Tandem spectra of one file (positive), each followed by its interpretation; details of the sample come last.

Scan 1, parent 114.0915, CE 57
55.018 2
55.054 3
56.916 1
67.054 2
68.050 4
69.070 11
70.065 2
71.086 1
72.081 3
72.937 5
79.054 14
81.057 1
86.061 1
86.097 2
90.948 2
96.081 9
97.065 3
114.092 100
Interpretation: The ion is C6H12NO+. Observed at 72 s.
Assigned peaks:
  55.018 C3H3O+ loss of C3H9N
  55.054 C4H7+ loss of C2H5NO
  67.054 C5H7+ loss of CH5NO
  68.050 C4H6N+ loss of C2H6O
  69.070 C5H9+ loss of CH3NO
  70.065 C4H8N+ loss of C2H4O
  71.086 C5H11+ loss of HNCO
  72.081 C4H10N+ loss of C2H2O
  79.054 C6H7+ loss of H2O + NH3
  86.061 C4H8NO+ loss of C2H4
  86.097 C5H12N+ loss of CO
  96.081 C6H10N+ loss of H2O
  97.065 C6H9O+ loss of NH3
  114.092 C6H12NO+ precursor

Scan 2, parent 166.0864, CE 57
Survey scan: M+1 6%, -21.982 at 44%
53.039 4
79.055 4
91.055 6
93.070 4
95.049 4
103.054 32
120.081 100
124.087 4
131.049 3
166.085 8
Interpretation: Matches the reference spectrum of Phenylalanine. Formula C9H11NO2, ion [M+H]+, structure NC(Cc1ccccc1)C(=O)O. Belongs to Organic acids and derivatives / Carboxylic acids and derivatives. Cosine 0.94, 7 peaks. Observed at 72 s.
Assigned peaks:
  53.039 C4H5+
  79.055 C6H7+ loss of C3H5NO2
  91.055 C7H7+ benzyl/tropylium
  93.070 C7H9+ loss of C2H3NO2
  95.049 C6H7O+ loss of C3H5NO
  103.054 C8H7+ loss of CH5NO2
  120.081 C8H10N+ phenylalanine immonium
  166.085 C9H12NO2+ precursor

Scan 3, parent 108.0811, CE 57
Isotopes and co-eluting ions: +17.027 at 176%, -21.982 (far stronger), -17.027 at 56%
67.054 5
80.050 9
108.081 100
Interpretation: The ion is C7H10N+. Observed at 75 s.
Assigned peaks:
  67.054 C5H7+ loss of C2H3N
  80.050 C5H6N+ loss of C2H4
  108.081 C7H10N+ precursor

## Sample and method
Organism listed for the study: Eggerthella lenta
Instrument: Thermo Q Exactive HF hybrid Orbitrap
This injection: sample: R_c_TP4i_2; material: Bacterial culture supernatant; arg group: R; time point: TP4; strain: c; time: 56
Study: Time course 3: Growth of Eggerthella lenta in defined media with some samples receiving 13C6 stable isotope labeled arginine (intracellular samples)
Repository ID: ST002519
